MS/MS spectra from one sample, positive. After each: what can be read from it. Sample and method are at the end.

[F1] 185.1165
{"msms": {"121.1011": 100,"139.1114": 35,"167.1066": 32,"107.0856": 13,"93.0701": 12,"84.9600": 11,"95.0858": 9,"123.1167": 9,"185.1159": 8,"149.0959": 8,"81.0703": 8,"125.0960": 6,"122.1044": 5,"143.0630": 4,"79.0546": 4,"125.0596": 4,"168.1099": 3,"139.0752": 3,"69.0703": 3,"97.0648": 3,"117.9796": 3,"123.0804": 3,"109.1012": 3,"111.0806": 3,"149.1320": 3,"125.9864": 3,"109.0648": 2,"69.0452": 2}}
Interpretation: Ion formula C10H17O3+; adduct and structure open. tR 443 s.
Peak formulas, by exact mass: 79.0546: C6H7+ loss of C4H10O3; 81.0703: C6H9+ loss of C4H8O3; 93.0701: C7H9+ loss of C3H8O3; 95.0858: C7H11+ loss of C3H6O3; 107.0856: C8H11+ loss of C2H6O3; 121.1011: C9H13+ loss of CH2O2 + H2O; 123.1167: C9H15+ loss of CH2O3; 125.0960: C8H13O+ loss of C2H4O2; 139.1114: C9H15O+ loss of CH2O2; 149.0959: C10H13O+ loss of 2 H2O; 167.1066: C10H15O2+ loss of H2O; 185.1159: C10H17O3+ (precursor)

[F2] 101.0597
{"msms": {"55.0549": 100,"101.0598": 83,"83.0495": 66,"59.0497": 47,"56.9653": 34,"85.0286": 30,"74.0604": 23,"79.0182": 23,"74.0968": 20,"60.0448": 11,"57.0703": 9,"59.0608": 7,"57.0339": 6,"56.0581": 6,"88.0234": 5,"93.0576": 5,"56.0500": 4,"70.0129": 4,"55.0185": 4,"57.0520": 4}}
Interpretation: Likely formula C5H8O2 ([M+H]+, ion C5H9O2+). tR 443 s.
Candidates for C5H8O2 [M+H]+, with the chance of each: Acetylacetone, CC(=O)CC(C)=O: 35%; 4-Oxopentanal, CC(=O)CCC=O: 10%; Glutaraldehyde, O=CCCCC=O: 9%; none of these: 46%
Peak formulas, by exact mass: 55.0549: C4H7+ loss of CH2O2; 57.0339: C3H5O+ loss of C2H4O; 57.0703: C4H9+ loss of CO2; 59.0497: C3H7O+ loss of C2H2O; 83.0495: C5H7O+ loss of H2O; 85.0286: C4H5O2+ loss of CH4; 101.0598: C5H9O2+ (precursor)

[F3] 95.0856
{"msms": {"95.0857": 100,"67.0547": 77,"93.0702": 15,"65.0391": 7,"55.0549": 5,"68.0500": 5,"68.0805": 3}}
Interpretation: Ion formula C7H11+; adduct and structure open. May be an in-source fragment. tR 444 s.
Peak formulas, by exact mass: 55.0549: C4H7+ loss of C3H4; 65.0391: C5H5+ loss of C2H6; 67.0547: C5H7+ loss of C2H4; 95.0857: C7H11+ (precursor)

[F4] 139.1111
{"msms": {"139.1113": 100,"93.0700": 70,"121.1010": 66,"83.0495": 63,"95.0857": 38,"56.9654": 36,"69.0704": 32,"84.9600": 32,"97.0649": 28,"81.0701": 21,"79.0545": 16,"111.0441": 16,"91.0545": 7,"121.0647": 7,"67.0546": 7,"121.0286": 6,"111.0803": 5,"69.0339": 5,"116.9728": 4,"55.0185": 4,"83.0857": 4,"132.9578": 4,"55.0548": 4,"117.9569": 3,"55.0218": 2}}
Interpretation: Ion formula C9H15O+; adduct and structure open. tR 445 s.
Peak formulas, by exact mass: 55.0185: C3H3O+ loss of C6H12; 55.0548: C4H7+ loss of C5H8O; 67.0546: C5H7+ loss of C4H8O; 69.0339: C4H5O+ loss of C5H10; 69.0704: C5H9+ loss of C4H6O; 79.0545: C6H7+ loss of C3H8O; 81.0701: C6H9+ loss of C3H6O; 83.0495: C5H7O+ loss of C4H8; 83.0857: C6H11+ loss of C3H4O; 91.0545: C7H7+ loss of C2H8O; 93.0700: C7H9+ loss of C2H6O; 95.0857: C7H11+ loss of C2H4O; 97.0649: C6H9O+ loss of C3H6; 111.0803: C7H11O+ loss of C2H4; 121.1010: C9H13+ loss of H2O; 139.1113: C9H15O+ (precursor)

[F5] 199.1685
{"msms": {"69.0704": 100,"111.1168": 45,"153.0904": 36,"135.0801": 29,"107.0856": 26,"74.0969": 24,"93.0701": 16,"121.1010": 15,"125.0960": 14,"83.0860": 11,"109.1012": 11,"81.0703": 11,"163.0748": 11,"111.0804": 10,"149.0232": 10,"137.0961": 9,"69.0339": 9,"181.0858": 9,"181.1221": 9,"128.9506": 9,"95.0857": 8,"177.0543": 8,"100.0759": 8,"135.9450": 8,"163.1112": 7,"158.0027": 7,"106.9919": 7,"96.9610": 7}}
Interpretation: Ion formula C12H23O2+; adduct and structure open. tR 446 s.
Candidates for C12H22O2 [M+H]+, with the chance of each: 5-Dodecanolide, CCCCCCCC1CCCC(=O)O1: 24%; 5,5-dibutyloxolan-2-one, CCCCC1(CCCC)CCC(=O)O1: 5%; none of these: 71%
Peak formulas, by exact mass: 69.0339: C4H5O+ loss of C8H18O; 69.0704: C5H9+ loss of C7H14O2; 81.0703: C6H9+ loss of C6H14O2; 83.0860: C6H11+ loss of C6H12O2; 93.0701: C7H9+ loss of C5H14O2; 95.0857: C7H11+ loss of C5H12O2; 107.0856: C8H11+ loss of C4H12O2; 109.1012: C8H13+ loss of C4H10O2; 111.0804: C7H11O+ loss of C5H12O; 111.1168: C8H15+ loss of C4H8O2; 121.1010: C9H13+ loss of C3H10O2; 125.0960: C8H13O+ loss of C4H10O; 137.0961: C9H13O+ loss of C3H10O

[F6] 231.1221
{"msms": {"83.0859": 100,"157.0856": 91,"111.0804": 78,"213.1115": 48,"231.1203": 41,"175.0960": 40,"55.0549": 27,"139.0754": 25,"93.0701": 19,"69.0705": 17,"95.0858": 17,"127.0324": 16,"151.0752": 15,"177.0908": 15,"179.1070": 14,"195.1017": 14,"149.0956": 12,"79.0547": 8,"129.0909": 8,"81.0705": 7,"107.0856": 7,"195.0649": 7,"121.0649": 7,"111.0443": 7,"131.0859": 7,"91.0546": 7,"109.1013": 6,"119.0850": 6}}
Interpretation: Ion formula C11H19O5+; adduct and structure open. tR 446 s.
Candidates for C11H18O5 [M+H]+, with the chance of each: 8-(oxiran-2-ylmethoxy)-8-oxooctanoic acid, O=C(O)CCCCCCC(=O)OCC1CO1: 15%; none of these: 85%
Peak formulas, by exact mass: 55.0549: C4H7+ loss of C7H12O5; 69.0705: C5H9+ loss of C6H10O5; 79.0547: C6H7+ loss of C5H12O5; 81.0705: C6H9+ loss of C5H10O5; 83.0859: C6H11+ loss of C5H8O5; 91.0546: C7H7+ loss of C4H12O5; 93.0701: C7H9+ loss of C4H10O5; 95.0858: C7H11+ loss of C4H8O5; 107.0856: C8H11+ loss of C3H8O5; 109.1013: C8H13+ loss of C3H6O5; 111.0443: C6H7O2+ loss of C5H12O3; 111.0804: C7H11O+ loss of C4H8O4; 119.0850: C9H11+ loss of C2H8O5; 121.0649: C8H9O+ loss of C3H10O4; 129.0909: C7H13O2+ loss of C4H6O3; 131.0859: C10H11+ loss of CH8O5; 139.0754: C8H11O2+ loss of C3H8O3; 149.0956: C10H13O+ loss of CH6O4; 151.0752: C9H11O2+ loss of C2H8O3; 157.0856: C8H13O3+ loss of C3H6O2; 175.0960: C8H15O4+ loss of C3H4O; 177.0908: C11H13O2+ loss of 3 H2O; 195.1017: C11H15O3+ loss of 2 H2O; 213.1115: C11H17O4+ loss of H2O; 231.1203: C11H19O5+ (precursor)

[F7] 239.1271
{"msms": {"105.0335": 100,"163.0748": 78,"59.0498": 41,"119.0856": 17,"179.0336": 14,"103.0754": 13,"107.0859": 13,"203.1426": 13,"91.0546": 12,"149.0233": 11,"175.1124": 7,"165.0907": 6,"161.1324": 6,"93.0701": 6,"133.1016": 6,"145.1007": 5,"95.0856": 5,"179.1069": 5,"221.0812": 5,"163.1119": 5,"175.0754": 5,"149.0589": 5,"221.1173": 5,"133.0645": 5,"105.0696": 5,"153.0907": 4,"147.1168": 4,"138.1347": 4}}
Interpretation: Likely formula C13H18O4 ([M+H]+, ion C13H19O4+). tR 447 s.
Peak formulas, by exact mass: 59.0498: C3H7O+ loss of C10H12O3; 91.0546: C7H7+ loss of C6H12O4; 93.0701: C7H9+ loss of C6H10O4; 95.0856: C7H11+ loss of C6H8O4; 103.0754: C5H11O2+ loss of C8H8O2; 105.0335: C7H5O+ loss of C6H14O3; 105.0696: C8H9+ loss of C5H10O4; 107.0859: C8H11+ loss of C5H8O4; 119.0856: C9H11+ loss of C4H8O4; 133.0645: C9H9O+ loss of C4H10O3; 133.1016: C10H13+ loss of C3H6O4; 145.1007: C11H13+ loss of C2H6O4; 147.1168: C11H15+ loss of C2H4O4; 149.0589: C9H9O2+ loss of C4H10O2; 153.0907: C9H13O2+ loss of C4H6O2; 161.1324: C12H17+ loss of CH2O4; 163.0748: C10H11O2+ loss of C3H8O2; 163.1119: C11H15O+ loss of C2H4O3; 165.0907: C10H13O2+ loss of C3H6O2; 175.0754: C11H11O2+ loss of C2H8O2; 175.1124: C12H15O+ loss of CH2O2 + H2O; 179.1069: C11H15O2+ loss of C2H4O2; 221.1173: C13H17O3+ loss of H2O

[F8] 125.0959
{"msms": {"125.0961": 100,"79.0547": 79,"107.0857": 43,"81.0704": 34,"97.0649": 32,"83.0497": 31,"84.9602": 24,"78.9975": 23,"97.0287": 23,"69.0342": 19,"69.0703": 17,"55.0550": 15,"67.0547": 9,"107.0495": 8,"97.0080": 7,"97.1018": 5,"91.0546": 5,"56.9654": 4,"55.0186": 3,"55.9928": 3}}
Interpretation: Ion formula C8H13O+; adduct and structure open. tR 447 s.
Peak formulas, by exact mass: 55.0186: C3H3O+ loss of C5H10; 55.0550: C4H7+ loss of C4H6O; 67.0547: C5H7+ loss of C3H6O; 69.0342: C4H5O+ loss of C4H8; 69.0703: C5H9+ loss of C3H4O; 79.0547: C6H7+ loss of C2H6O; 81.0704: C6H9+ loss of C2H4O; 83.0497: C5H7O+ loss of C3H6; 91.0546: C7H7+ loss of CH6O; 97.0649: C6H9O+ loss of C2H4; 97.1018: C7H13+ loss of CO; 107.0857: C8H11+ loss of H2O; 125.0961: C8H13O+ (precursor)

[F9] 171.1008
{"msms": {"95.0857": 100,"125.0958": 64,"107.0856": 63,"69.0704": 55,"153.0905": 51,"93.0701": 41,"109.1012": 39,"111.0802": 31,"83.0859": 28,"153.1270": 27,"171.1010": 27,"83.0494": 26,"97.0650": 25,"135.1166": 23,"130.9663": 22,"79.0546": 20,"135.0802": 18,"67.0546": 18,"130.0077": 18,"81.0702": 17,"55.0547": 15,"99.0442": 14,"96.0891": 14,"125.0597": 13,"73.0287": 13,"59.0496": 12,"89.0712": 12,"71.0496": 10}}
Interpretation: Likely formula C9H14O3 ([M+H]+, ion C9H15O3+). tR 447 s.
Candidates for C9H14O3 [M+H]+, with the chance of each: 3-Hexenyl pyruvate, CCC=CCCOC(=O)C(C)=O: 15%; none of these: 85%
Peak formulas, by exact mass: 55.0547: C4H7+ loss of C5H8O3; 59.0496: C3H7O+ loss of C6H8O2; 67.0546: C5H7+ loss of C4H8O3; 69.0704: C5H9+ loss of C4H6O3; 71.0496: C4H7O+ loss of C5H8O2; 73.0287: C3H5O2+ loss of C6H10O; 79.0546: C6H7+ loss of C3H8O3; 81.0702: C6H9+ loss of C3H6O3; 83.0494: C5H7O+ loss of C4H8O2; 83.0859: C6H11+ loss of C3H4O3; 93.0701: C7H9+ loss of C2H6O3; 95.0857: C7H11+ loss of C2H4O3; 97.0650: C6H9O+ loss of C3H6O2; 99.0442: C5H7O2+ loss of C4H8O; 107.0856: C8H11+ loss of CH2O2 + H2O; 109.1012: C8H13+ loss of CH2O3; 111.0802: C7H11O+ loss of C2H4O2; 125.0597: C7H9O2+ loss of C2H6O; 125.0958: C8H13O+ loss of CH2O2; 135.0802: C9H11O+ loss of 2 H2O; 153.0905: C9H13O2+ loss of H2O; 171.1010: C9H15O3+ (precursor)

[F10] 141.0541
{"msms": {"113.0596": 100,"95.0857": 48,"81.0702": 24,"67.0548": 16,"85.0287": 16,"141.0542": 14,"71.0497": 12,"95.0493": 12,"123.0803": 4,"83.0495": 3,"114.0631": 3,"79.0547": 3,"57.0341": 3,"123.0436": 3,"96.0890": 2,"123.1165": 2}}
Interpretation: Ion formula C7H9O3+; adduct and structure open. tR 449 s.
Peak formulas, by exact mass: 67.0548: C5H7+ loss of C2H2O3; 71.0497: C4H7O+ loss of C3H2O2; 85.0287: C4H5O2+ loss of C3H4O; 95.0493: C6H7O+ loss of CH2O2; 113.0596: C6H9O2+ loss of CO; 141.0542: C7H9O3+ (precursor)

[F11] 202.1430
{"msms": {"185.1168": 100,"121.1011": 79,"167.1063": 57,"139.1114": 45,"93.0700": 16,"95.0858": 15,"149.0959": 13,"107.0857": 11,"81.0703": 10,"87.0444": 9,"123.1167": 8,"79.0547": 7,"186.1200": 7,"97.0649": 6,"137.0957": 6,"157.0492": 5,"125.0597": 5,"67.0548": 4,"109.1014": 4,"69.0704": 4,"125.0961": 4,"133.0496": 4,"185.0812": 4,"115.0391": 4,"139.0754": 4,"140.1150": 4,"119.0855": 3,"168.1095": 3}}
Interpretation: Likely formula C10H16O3 ([M+NH4]+, ion C10H20NO3+). tR 450 s.
Peak formulas, by exact mass: 67.0548: C5H7+ loss of C5H13NO3; 69.0704: C5H9+ loss of C5H11NO3; 79.0547: C6H7+ loss of C4H13NO3; 81.0703: C6H9+ loss of C4H11NO3; 87.0444: C4H7O2+ loss of C6H13NO; 93.0700: C7H9+ loss of C3H11NO3; 95.0858: C7H11+ loss of C3H9NO3; 97.0649: C6H9O+ loss of C4H11NO2; 107.0857: C8H11+ loss of C2H9NO3; 109.1014: C8H13+ loss of C2H7NO3; 121.1011: C9H13+ loss of CH7NO3; 123.1167: C9H15+ loss of CH5NO3; 125.0597: C7H9O2+ loss of C3H11NO; 125.0961: C8H13O+ loss of C2H7NO2; 137.0957: C9H13O+ loss of CH7NO2; 139.1114: C9H15O+ loss of CH5NO2; 149.0959: C10H13O+ loss of 2 H2O + NH3; 167.1063: C10H15O2+ loss of H2O + NH3; 185.1168: C10H17O3+ loss of NH3

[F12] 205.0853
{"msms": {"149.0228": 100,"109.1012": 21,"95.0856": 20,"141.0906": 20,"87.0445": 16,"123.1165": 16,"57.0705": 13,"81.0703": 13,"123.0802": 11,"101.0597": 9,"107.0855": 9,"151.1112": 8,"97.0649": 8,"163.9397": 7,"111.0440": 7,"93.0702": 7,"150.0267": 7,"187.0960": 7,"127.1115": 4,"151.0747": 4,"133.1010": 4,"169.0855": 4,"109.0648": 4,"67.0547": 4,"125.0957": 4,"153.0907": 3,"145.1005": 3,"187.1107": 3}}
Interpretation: Ion formula C12H13O3+; adduct and structure open. tR 453 s.
Peak formulas, by exact mass: 57.0705: C4H9+ loss of C8H4O3; 81.0703: C6H9+ loss of C6H4O3; 87.0445: C4H7O2+ loss of C8H6O; 93.0702: C7H9+ loss of C5H4O3; 97.0649: C6H9O+ loss of C6H4O2; 101.0597: C5H9O2+ loss of C7H4O; 107.0855: C8H11+ loss of C4H2O3; 111.0440: C6H7O2+ loss of C6H6O; 123.0802: C8H11O+ loss of C4H2O2; 133.1010: C10H13+ loss of C2O3; 149.0228: C8H5O3+ loss of C4H8; 151.0747: C9H11O2+ loss of C3H2O

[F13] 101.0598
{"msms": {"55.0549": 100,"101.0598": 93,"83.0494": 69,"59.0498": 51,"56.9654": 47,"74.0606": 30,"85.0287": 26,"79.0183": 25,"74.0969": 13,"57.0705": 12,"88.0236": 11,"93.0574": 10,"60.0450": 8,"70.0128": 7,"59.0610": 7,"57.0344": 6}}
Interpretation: Likely formula C5H8O2 ([M+H]+, ion C5H9O2+). tR 454 s.
Candidates for C5H8O2 [M+H]+, with the chance of each: Acetylacetone, CC(=O)CC(C)=O: 35%; 4-Oxopentanal, CC(=O)CCC=O: 10%; Glutaraldehyde, O=CCCCC=O: 9%; none of these: 46%
Peak formulas, by exact mass: 55.0549: C4H7+ loss of CH2O2; 57.0344: C3H5O+ loss of C2H4O; 57.0705: C4H9+ loss of CO2; 59.0498: C3H7O+ loss of C2H2O; 83.0494: C5H7O+ loss of H2O; 85.0287: C4H5O2+ loss of CH4; 101.0598: C5H9O2+ (precursor)

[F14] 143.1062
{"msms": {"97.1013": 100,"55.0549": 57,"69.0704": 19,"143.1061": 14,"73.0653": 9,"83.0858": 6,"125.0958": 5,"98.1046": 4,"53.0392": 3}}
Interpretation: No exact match. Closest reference: Geranic acid, CC(C)=CCCC(C)=CC(=O)O ([M+H]+ 169.1223), shifted by -26.0157 (-C2H2). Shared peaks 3, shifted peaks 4. So [M+H]+ of C8H14O2. Reads as C2H2 fewer. Treat the relationship as a lead only. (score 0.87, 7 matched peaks). tR 455 s.
Peak formulas, by exact mass: 53.0392: C4H5+ loss of C4H10O2; 55.0549: C4H7+ loss of C4H8O2; 69.0704: C5H9+ loss of C3H6O2; 83.0858: C6H11+ loss of C2H4O2; 97.1013: C7H13+ loss of CH2O2; 125.0958: C8H13O+ loss of H2O; 143.1061: C8H15O2+ (precursor)

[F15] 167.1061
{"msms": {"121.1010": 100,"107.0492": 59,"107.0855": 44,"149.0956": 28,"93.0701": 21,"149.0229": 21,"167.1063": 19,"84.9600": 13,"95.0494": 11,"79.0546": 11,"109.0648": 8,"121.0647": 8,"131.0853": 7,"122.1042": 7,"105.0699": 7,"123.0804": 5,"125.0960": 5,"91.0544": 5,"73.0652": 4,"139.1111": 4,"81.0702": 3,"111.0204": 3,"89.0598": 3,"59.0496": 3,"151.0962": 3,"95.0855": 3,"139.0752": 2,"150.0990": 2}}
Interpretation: Ion formula C10H15O2+; adduct and structure open. May be an in-source fragment. tR 455 s.
Peak formulas, by exact mass: 73.0652: C4H9O+ loss of C6H6O; 79.0546: C6H7+ loss of C4H8O2; 91.0544: C7H7+ loss of C3H8O2; 93.0701: C7H9+ loss of C3H6O2; 95.0494: C6H7O+ loss of C4H8O; 105.0699: C8H9+ loss of C2H6O2; 107.0492: C7H7O+ loss of C3H8O; 107.0855: C8H11+ loss of C2H4O2; 109.0648: C7H9O+ loss of C3H6O; 121.0647: C8H9O+ loss of C2H6O; 121.1010: C9H13+ loss of CH2O2; 123.0804: C8H11O+ loss of C2H4O; 125.0960: C8H13O+ loss of C2H2O; 131.0853: C10H11+ loss of 2 H2O; 149.0956: C10H13O+ loss of H2O; 167.1063: C10H15O2+ (precursor)

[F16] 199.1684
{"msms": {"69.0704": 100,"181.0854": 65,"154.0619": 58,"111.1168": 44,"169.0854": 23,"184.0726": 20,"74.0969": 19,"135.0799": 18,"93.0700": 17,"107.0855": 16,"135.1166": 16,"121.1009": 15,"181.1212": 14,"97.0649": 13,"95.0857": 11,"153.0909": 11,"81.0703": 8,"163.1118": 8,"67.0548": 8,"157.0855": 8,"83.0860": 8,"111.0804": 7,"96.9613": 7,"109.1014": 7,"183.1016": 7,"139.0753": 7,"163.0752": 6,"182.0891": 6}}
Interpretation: Ion formula C12H23O2+; adduct and structure open. tR 456 s.
Peak formulas, by exact mass: 67.0548: C5H7+ loss of C7H16O2; 69.0704: C5H9+ loss of C7H14O2; 81.0703: C6H9+ loss of C6H14O2; 83.0860: C6H11+ loss of C6H12O2; 93.0700: C7H9+ loss of C5H14O2; 95.0857: C7H11+ loss of C5H12O2; 97.0649: C6H9O+ loss of C6H14O; 107.0855: C8H11+ loss of C4H12O2; 109.1014: C8H13+ loss of C4H10O2; 111.0804: C7H11O+ loss of C5H12O; 111.1168: C8H15+ loss of C4H8O2; 121.1009: C9H13+ loss of C3H10O2; 135.1166: C10H15+ loss of C2H8O2

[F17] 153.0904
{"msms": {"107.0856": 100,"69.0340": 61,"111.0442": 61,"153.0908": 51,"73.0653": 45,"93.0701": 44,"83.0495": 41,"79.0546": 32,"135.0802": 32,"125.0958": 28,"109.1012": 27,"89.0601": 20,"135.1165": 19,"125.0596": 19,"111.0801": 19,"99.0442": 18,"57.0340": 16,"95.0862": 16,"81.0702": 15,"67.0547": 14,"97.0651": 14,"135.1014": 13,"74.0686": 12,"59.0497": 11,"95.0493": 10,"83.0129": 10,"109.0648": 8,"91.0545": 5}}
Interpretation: Ion formula C9H13O2+; adduct and structure open. tR 456 s.
Peak formulas, by exact mass: 57.0340: C3H5O+ loss of C6H8O; 59.0497: C3H7O+ loss of C6H6O; 67.0547: C5H7+ loss of C4H6O2; 69.0340: C4H5O+ loss of C5H8O; 73.0653: C4H9O+ loss of C5H4O; 79.0546: C6H7+ loss of C3H6O2; 81.0702: C6H9+ loss of C3H4O2; 83.0129: C4H3O2+ loss of C5H10; 83.0495: C5H7O+ loss of C4H6O; 91.0545: C7H7+ loss of C2H6O2; 93.0701: C7H9+ loss of C2H4O2; 95.0493: C6H7O+ loss of C3H6O; 95.0862: C7H11+ loss of C2H2O2; 97.0651: C6H9O+ loss of C3H4O; 99.0442: C5H7O2+ loss of C4H6; 107.0856: C8H11+ loss of CH2O2; 109.0648: C7H9O+ loss of C2H4O; 109.1012: C8H13+ loss of CO2; 111.0442: C6H7O2+ loss of C3H6; 111.0801: C7H11O+ loss of C2H2O; 125.0596: C7H9O2+ loss of C2H4; 125.0958: C8H13O+ loss of CO; 135.0802: C9H11O+ loss of H2O; 153.0908: C9H13O2+ (precursor)

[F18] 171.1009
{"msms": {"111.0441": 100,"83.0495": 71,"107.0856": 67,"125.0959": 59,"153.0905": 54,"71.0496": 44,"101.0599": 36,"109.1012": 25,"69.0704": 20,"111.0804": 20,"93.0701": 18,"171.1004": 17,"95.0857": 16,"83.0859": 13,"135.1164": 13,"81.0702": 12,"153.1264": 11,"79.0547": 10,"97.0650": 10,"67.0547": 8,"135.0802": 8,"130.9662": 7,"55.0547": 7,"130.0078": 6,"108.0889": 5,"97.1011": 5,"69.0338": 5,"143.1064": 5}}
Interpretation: Likely formula C9H14O3 ([M+H]+, ion C9H15O3+). tR 458 s.
Candidates for C9H14O3 [M+H]+, with the chance of each: 4-hydroxybut-2-enyl 2-methylbut-2-enoate, CC=C(C)C(=O)OCC=CCO: 11%; none of these: 89%
Peak formulas, by exact mass: 55.0547: C4H7+ loss of C5H8O3; 67.0547: C5H7+ loss of C4H8O3; 69.0338: C4H5O+ loss of C5H10O2; 69.0704: C5H9+ loss of C4H6O3; 71.0496: C4H7O+ loss of C5H8O2; 79.0547: C6H7+ loss of C3H8O3; 81.0702: C6H9+ loss of C3H6O3; 83.0495: C5H7O+ loss of C4H8O2; 83.0859: C6H11+ loss of C3H4O3; 93.0701: C7H9+ loss of C2H6O3; 95.0857: C7H11+ loss of C2H4O3; 97.0650: C6H9O+ loss of C3H6O2; 97.1011: C7H13+ loss of C2H2O3; 101.0599: C5H9O2+ loss of C4H6O; 107.0856: C8H11+ loss of CH2O2 + H2O; 109.1012: C8H13+ loss of CH2O3; 111.0441: C6H7O2+ loss of C3H8O; 111.0804: C7H11O+ loss of C2H4O2; 125.0959: C8H13O+ loss of CH2O2; 135.0802: C9H11O+ loss of 2 H2O; 143.1064: C8H15O2+ loss of CO; 153.0905: C9H13O2+ loss of H2O; 171.1004: C9H15O3+ (precursor)

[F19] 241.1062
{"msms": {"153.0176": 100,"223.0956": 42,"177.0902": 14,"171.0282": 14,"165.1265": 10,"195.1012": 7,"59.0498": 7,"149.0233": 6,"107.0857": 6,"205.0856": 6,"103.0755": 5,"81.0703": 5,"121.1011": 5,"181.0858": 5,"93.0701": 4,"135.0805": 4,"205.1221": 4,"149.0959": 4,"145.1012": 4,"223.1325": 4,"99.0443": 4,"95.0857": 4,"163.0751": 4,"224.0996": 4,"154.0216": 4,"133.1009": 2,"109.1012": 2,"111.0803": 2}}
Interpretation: Likely formula C12H16O5 ([M+H]+, ion C12H17O5+). tR 459 s.
Peak formulas, by exact mass: 59.0498: C3H7O+ loss of C9H10O4; 81.0703: C6H9+ loss of C6H8O5; 93.0701: C7H9+ loss of C5H8O5; 103.0755: C5H11O2+ loss of C7H6O3; 107.0857: C8H11+ loss of C4H6O5; 121.1011: C9H13+ loss of C3H4O5; 135.0805: C9H11O+ loss of C3H6O4; 145.1012: C11H13+ loss of CH4O5; 149.0959: C10H13O+ loss of C2H4O4; 153.0176: C7H5O4+ loss of C5H12O; 171.0282: C7H7O5+ loss of C5H10; 177.0902: C11H13O2+ loss of CH2O2 + H2O; 181.0858: C10H13O3+ loss of C2H4O2; 195.1012: C11H15O3+ loss of CH2O2; 205.0856: C12H13O3+ loss of 2 H2O; 223.0956: C12H15O4+ loss of H2O

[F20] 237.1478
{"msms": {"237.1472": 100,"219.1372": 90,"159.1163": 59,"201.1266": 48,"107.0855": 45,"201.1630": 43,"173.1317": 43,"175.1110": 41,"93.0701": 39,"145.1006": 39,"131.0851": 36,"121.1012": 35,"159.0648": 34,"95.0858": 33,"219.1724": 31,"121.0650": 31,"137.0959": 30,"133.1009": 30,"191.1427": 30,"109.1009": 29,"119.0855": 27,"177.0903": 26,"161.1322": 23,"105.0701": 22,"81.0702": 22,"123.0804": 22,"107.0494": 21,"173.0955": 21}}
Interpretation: Likely formula C14H20O3 ([M+H]+, ion C14H21O3+). tR 460 s.
Peak formulas, by exact mass: 81.0702: C6H9+ loss of C8H12O3; 93.0701: C7H9+ loss of C7H12O3; 95.0858: C7H11+ loss of C7H10O3; 105.0701: C8H9+ loss of C6H12O3; 107.0494: C7H7O+ loss of C7H14O2; 107.0855: C8H11+ loss of C6H10O3; 109.1009: C8H13+ loss of C6H8O3; 119.0855: C9H11+ loss of C5H10O3; 121.0650: C8H9O+ loss of C6H12O2; 121.1012: C9H13+ loss of C5H8O3; 123.0804: C8H11O+ loss of C6H10O2; 131.0851: C10H11+ loss of C4H10O3; 133.1009: C10H13+ loss of C4H8O3; 137.0959: C9H13O+ loss of C5H8O2; 145.1006: C11H13+ loss of C3H8O3; 159.1163: C12H15+ loss of C2H6O3; 161.1322: C12H17+ loss of C2H4O3; 173.0955: C12H13O+ loss of C2H8O2; 173.1317: C13H17+ loss of CH2O2 + H2O; 175.1110: C12H15O+ loss of C2H6O2; 177.0903: C11H13O2+ loss of C3H8O; 191.1427: C13H19O+ loss of CH2O2; 201.1266: C14H17O+ loss of 2 H2O; 219.1372: C14H19O2+ loss of H2O; 237.1472: C14H21O3+ (precursor)

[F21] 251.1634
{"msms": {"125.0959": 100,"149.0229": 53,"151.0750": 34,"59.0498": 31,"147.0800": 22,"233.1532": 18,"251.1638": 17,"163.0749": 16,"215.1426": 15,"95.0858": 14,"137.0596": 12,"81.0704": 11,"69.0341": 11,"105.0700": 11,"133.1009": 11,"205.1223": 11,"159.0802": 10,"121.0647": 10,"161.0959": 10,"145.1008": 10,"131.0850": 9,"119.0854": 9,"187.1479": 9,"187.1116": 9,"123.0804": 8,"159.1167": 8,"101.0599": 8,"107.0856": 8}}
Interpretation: Likely formula C15H22O3 ([M+H]+, ion C15H23O3+). tR 462 s.
Peak formulas, by exact mass: 59.0498: C3H7O+ loss of C12H16O2; 69.0341: C4H5O+ loss of C11H18O2; 81.0704: C6H9+ loss of C9H14O3; 95.0858: C7H11+ loss of C8H12O3; 101.0599: C5H9O2+ loss of C10H14O; 105.0700: C8H9+ loss of C7H14O3; 107.0856: C8H11+ loss of C7H12O3; 119.0854: C9H11+ loss of C6H12O3; 121.0647: C8H9O+ loss of C7H14O2; 123.0804: C8H11O+ loss of C7H12O2; 125.0959: C8H13O+ loss of C7H10O2; 131.0850: C10H11+ loss of C5H12O3; 133.1009: C10H13+ loss of C5H10O3; 137.0596: C8H9O2+ loss of C7H14O; 145.1008: C11H13+ loss of C4H10O3; 147.0800: C10H11O+ loss of C5H12O2; 151.0750: C9H11O2+ loss of C6H12O; 159.1167: C12H15+ loss of C3H8O3; 161.0959: C11H13O+ loss of C4H10O2; 163.0749: C10H11O2+ loss of C5H12O; 187.1116: C13H15O+ loss of C2H8O2; 187.1479: C14H19+ loss of CH2O2 + H2O; 205.1223: C13H17O2+ loss of C2H6O; 215.1426: C15H19O+ loss of 2 H2O; 233.1532: C15H21O2+ loss of H2O; 251.1638: C15H23O3+ (precursor)

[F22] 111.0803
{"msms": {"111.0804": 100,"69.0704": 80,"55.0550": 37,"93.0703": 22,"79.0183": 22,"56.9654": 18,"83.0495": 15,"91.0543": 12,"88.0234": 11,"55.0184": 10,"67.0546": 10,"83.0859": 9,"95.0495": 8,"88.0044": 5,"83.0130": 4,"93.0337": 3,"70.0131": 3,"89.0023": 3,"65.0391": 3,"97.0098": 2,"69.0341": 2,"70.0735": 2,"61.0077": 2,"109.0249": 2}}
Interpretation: Ion formula C7H11O+; adduct and structure open. tR 463 s.
Peak formulas, by exact mass: 55.0184: C3H3O+ loss of C4H8; 55.0550: C4H7+ loss of C3H4O; 67.0546: C5H7+ loss of C2H4O; 69.0704: C5H9+ loss of C2H2O; 83.0495: C5H7O+ loss of C2H4; 83.0859: C6H11+ loss of CO; 93.0703: C7H9+ loss of H2O; 95.0495: C6H7O+ loss of CH4; 111.0804: C7H11O+ (precursor)

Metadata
The study covers: Bacteria, Fungi
Instrument: Q Exactive Plus
Study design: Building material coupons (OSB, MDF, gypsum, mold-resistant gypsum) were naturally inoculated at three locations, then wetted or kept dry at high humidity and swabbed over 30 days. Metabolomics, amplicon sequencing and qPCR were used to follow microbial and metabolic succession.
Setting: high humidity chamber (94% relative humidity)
Material: building material coupon swab
Project: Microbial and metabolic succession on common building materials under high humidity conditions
Keywords: metabolomics, built environment
Accession: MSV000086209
